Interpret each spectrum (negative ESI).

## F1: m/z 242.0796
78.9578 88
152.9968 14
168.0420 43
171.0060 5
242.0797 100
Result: Composition C7H17NO6P-; not identified further. Observed at 103 s. Collision energy 40.
Peak assignments: 78.9578 O3P- | 168.0420 C4H11NO4P- | 171.0060 C3H8O6P- | 242.0797 C7H17NO6P- precursor

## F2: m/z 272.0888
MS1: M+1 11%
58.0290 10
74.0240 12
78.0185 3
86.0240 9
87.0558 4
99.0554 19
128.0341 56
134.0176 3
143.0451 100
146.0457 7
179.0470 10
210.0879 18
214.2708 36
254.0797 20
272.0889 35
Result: Composition C10H14N3O6-; not identified further. Likely class: Carboxylic acids and derivatives. Observed at 108 s. Collision energy 40.
Peak assignments: 58.0290 C2H4NO- | 74.0240 C2H4NO2- | 86.0240 C3H4NO2- | 87.0558 C3H7N2O- | 99.0554 C4H7N2O- | 128.0341 C5H6NO3- | 143.0451 C5H7N2O3- | 146.0457 C5H8NO4- | 210.0879 C9H12N3O3- | 272.0889 C10H14N3O6- precursor

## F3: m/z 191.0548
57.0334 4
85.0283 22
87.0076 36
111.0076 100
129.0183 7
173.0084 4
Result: Composition C7H11O6-; not identified further. Observed at 139 s. Collision energy 40.
Peak assignments: 85.0283 C4H5O2- | 87.0076 C3H3O3- | 111.0076 C5H3O3- | 129.0183 C5H5O4-

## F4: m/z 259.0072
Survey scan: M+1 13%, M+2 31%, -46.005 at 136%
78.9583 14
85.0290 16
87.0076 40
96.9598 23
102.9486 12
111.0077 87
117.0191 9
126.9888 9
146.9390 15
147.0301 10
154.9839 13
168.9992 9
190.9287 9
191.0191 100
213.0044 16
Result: Composition C7H8NaO9-; not identified further. This ion alone may not settle the call. Observed at 121 s. Collision energy 40.
Peak assignments: 85.0290 C4H5O2- | 87.0076 C3H3O3- | 111.0077 C5H3O3- | 117.0191 C4H5O4- | 191.0191 C6H7O7-

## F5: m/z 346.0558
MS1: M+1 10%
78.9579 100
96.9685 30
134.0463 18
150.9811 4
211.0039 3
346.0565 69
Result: Level 2: adenosine 5'-monophosphate | C10H14N5O7P | [M-H]- | Nc1ncnc2c1ncn2C1OC(COP(=O)(O)O)C(O)C1O Ambiguous: 3'-AMP (Nc1ncnc2c1ncn2C1OC(CO)C(OP(=O)(O)O)C1O) fits too. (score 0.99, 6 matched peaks). Observed at 113 s. Collision energy 40.
Peak assignments: 78.9579 O3P- | 96.9685 H2O4P- | 134.0463 C5H4N5- | 346.0565 C10H13N5O7P- precursor

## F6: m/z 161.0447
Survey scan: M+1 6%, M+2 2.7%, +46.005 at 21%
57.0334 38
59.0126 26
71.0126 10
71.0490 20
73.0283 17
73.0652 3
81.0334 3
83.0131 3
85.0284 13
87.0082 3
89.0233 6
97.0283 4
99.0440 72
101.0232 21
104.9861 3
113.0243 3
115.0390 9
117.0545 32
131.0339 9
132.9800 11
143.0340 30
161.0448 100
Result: Composition C6H9O5-; not identified further. Likely class: Fatty Acyls. Observed at 142 s. Collision energy 40.
Peak assignments: 57.0334 C3H5O- | 59.0126 C2H3O2- | 71.0126 C3H3O2- | 71.0490 C4H7O- | 73.0283 C3H5O2- | 81.0334 C5H5O- | 83.0131 C4H3O2- | 85.0284 C4H5O2- | 89.0233 C3H5O3- | 97.0283 C5H5O2- | 99.0440 C5H7O2- | 101.0232 C4H5O3- | 115.0390 C5H7O3- | 117.0545 C5H9O3- | 131.0339 C5H7O4- | 143.0340 C6H7O4- | 161.0448 C6H9O5- precursor

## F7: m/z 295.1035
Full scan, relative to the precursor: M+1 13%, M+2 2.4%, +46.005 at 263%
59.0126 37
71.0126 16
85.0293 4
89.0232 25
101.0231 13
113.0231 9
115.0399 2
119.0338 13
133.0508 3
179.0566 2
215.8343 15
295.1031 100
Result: Likely formula C11H20O9 ([M-H]-, ion C11H19O9-). Observed at 147 s. Collision energy 40.
Peak assignments: 59.0126 C2H3O2- | 71.0126 C3H3O2- | 85.0293 C4H5O2- | 89.0232 C3H5O3- | 101.0231 C4H5O3- | 113.0231 C5H5O3- | 115.0399 C5H7O3- | 119.0338 C4H7O4- | 295.1031 C11H19O9- precursor

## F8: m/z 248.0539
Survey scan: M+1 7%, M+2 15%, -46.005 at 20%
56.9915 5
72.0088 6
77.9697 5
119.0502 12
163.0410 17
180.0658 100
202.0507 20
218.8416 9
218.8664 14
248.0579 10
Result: Composition C10H11NNaO5-; not identified further. This ion alone may not settle the call. Observed at 153 s. Collision energy 40.
Peak assignments: 72.0088 C2H2NO2- | 119.0502 C8H7O- | 180.0658 C9H10NO3-

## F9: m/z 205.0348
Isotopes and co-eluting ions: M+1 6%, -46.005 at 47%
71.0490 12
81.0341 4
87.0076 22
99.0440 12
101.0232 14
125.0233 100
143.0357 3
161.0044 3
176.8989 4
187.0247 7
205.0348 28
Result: Composition C7H9O7-; not identified further. Likely class: Carboxylic acids and derivatives. Observed at 128 s. Collision energy 40.
Peak assignments: 71.0490 C4H7O- | 87.0076 C3H3O3- | 99.0440 C5H7O2- | 101.0232 C4H5O3- | 125.0233 C6H5O3- | 205.0348 C7H9O7- precursor

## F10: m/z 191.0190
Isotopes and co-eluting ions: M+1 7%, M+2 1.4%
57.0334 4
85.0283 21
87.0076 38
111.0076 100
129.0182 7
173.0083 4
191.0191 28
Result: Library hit: Citric acid; C6H8O7; [M-H]-; O=C(O)CC(O)(CC(=O)O)C(=O)O. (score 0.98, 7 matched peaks) Possibly an in-source product of F4. Observed at 123 s. Collision energy 40.
Peak assignments: 57.0334 C3H5O- | 85.0283 C4H5O2- | 87.0076 C3H3O3- | 111.0076 C5H3O3- | 129.0182 C5H5O4- | 173.0083 C6H5O6- | 191.0191 C6H7O7- precursor

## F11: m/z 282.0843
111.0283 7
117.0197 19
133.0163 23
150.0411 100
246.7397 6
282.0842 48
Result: Composition C10H12N5O5-; not identified further. Likely class: Purine nucleosides. Observed at 148 s. Collision energy 40.
Peak assignments: 111.0283 C2H7O5- | 150.0411 C5H4N5O- | 282.0842 C10H12N5O5- precursor

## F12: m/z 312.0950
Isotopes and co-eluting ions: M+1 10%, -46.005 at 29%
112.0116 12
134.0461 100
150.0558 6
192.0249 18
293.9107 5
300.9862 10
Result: Composition C11H14N5O6-; not identified further. Observed at 128 s. Collision energy 40.
Peak assignments: 134.0461 C5H4N5- | 150.0558 C8H8NO2- | 192.0249 C4H6N3O6-

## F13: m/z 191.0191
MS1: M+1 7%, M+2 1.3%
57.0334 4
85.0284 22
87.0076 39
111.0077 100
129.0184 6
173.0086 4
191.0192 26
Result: Citric acid, C6H8O7, [M-H]-, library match (level 2). SMILES O=C(O)CC(O)(CC(=O)O)C(=O)O. (Organic acids and derivatives / Carboxylic acids and derivatives). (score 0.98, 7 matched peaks). Observed at 113 s. Collision energy 40.
Peak assignments: 57.0334 C3H5O- | 85.0284 C4H5O2- | 87.0076 C3H3O3- | 111.0077 C5H3O3- | 129.0184 C5H5O4- | 173.0086 C6H5O6- | 191.0192 C6H7O7- precursor

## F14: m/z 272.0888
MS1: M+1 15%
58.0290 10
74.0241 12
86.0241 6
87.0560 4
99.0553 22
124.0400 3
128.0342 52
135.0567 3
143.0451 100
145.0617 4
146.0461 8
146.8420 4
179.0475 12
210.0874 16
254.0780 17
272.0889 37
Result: Composition C10H14N3O6-; not identified further. Likely class: Carboxylic acids and derivatives. Observed at 98 s. Collision energy 40.
Peak assignments: 58.0290 C2H4NO- | 74.0241 C2H4NO2- | 86.0241 C3H4NO2- | 87.0560 C3H7N2O- | 99.0553 C4H7N2O- | 128.0342 C5H6NO3- | 143.0451 C5H7N2O3- | 145.0617 C5H9N2O3- | 210.0874 C9H12N3O3- | 272.0889 C10H14N3O6- precursor

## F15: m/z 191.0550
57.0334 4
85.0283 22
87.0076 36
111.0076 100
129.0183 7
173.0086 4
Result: Composition C7H11O6-; not identified further. Observed at 116 s. Collision energy 40.
Peak assignments: 57.0334 C3H5O- | 85.0283 C4H5O2- | 87.0076 C3H3O3- | 111.0076 C5H3O3- | 129.0183 C5H5O4-

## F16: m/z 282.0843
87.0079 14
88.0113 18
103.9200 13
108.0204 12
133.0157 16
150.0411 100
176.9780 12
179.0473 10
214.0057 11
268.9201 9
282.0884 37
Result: Likely formula C10H13N5O5 ([M-H]-, ion C10H12N5O5-). Likely class: Purine nucleosides. Observed at 126 s. Collision energy 40.
Peak assignments: 87.0079 C3H3O3- | 108.0204 C4H2N3O- | 150.0411 C5H4N5O-

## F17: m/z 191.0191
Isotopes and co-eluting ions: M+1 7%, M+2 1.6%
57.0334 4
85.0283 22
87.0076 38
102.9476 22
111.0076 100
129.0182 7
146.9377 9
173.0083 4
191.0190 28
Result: [M-H]-, C6H8O7, O=C(O)CC(O)(CC(=O)O)C(=O)O, Citric acid [level 2]. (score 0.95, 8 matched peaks). Observed at 153 s. Collision energy 40.
Peak assignments: 57.0334 C3H5O- | 85.0283 C4H5O2- | 87.0076 C3H3O3- | 111.0076 C5H3O3- | 129.0182 C5H5O4- | 173.0083 C6H5O6- | 191.0190 C6H7O7- precursor

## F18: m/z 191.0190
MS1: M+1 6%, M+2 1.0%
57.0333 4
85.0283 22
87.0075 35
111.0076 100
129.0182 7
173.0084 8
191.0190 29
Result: Citric acid, C6H8O7, [M-H]-, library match (level 2). SMILES O=C(O)CC(O)(CC(=O)O)C(=O)O. Belongs to Carboxylic acids and derivatives. Observed at 102 s. Collision energy 40.
Peak assignments: 57.0333 C3H5O- | 85.0283 C4H5O2- | 87.0075 C3H3O3- | 111.0076 C5H3O3- | 129.0182 C5H5O4- | 173.0084 C6H5O6- | 191.0190 C6H7O7- precursor

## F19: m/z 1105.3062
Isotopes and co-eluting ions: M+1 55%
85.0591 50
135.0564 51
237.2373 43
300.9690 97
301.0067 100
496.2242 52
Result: Unknown. Observed at 100 s. Collision energy 40.

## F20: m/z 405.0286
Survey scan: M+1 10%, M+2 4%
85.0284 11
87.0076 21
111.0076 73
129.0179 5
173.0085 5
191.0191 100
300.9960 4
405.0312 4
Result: Formula C18H14O9S ([M-H]-), rings plus double bonds: 12. No structure assigned. Observed at 125 s. Collision energy 40.
Peak assignments: 85.0284 C4H5O2- | 87.0076 C3H3O3- | 111.0076 C5H3O3- | 129.0179 C5H5O4- | 173.0085 C6H5O6- | 191.0191 C6H7O7-

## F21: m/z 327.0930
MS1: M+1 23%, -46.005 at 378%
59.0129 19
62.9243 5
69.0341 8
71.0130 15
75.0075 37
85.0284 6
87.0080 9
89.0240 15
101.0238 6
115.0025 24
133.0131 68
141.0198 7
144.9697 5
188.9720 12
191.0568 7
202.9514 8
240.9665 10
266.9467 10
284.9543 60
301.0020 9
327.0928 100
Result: Composition C11H19O11-; not identified further. Observed at 103 s. Collision energy 40.
Peak assignments: 59.0129 C2H3O2- | 69.0341 C4H5O- | 71.0130 C3H3O2- | 75.0075 C2H3O3- | 85.0284 C4H5O2- | 87.0080 C3H3O3- | 89.0240 C3H5O3- | 101.0238 C4H5O3- | 115.0025 C4H3O4- | 133.0131 C4H5O5- | 327.0928 C11H19O11- precursor

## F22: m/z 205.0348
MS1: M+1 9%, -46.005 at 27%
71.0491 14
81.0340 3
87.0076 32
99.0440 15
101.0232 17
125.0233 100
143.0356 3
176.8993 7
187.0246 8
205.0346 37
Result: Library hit: 2-methylcitrate; C7H10O7; [M-H]-; CC(C(=O)O)C(O)(CC(=O)O)C(=O)O. (Organic acids and derivatives > Carboxylic acids and derivatives). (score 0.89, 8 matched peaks). Observed at 107 s. Collision energy 40.
Peak assignments: 71.0491 C4H7O- | 81.0340 C5H5O- | 87.0076 C3H3O3- | 99.0440 C5H7O2- | 101.0232 C4H5O3- | 125.0233 C6H5O3- | 205.0346 C7H9O7- precursor

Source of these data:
Organism or sample type: Triticum aestivum
Acquired on: Thermo Q Exactive HF-X Orbitrap
Strain: Zhoumai 22
Material: grain
Extract: 80% methanol
Method: negative polarity, C18
Sample: chromatography: Reversed phase; Thermo Hypersil GOLD C18 (100 x 2.1mm, 1.9um); sample source: wheat grains
Data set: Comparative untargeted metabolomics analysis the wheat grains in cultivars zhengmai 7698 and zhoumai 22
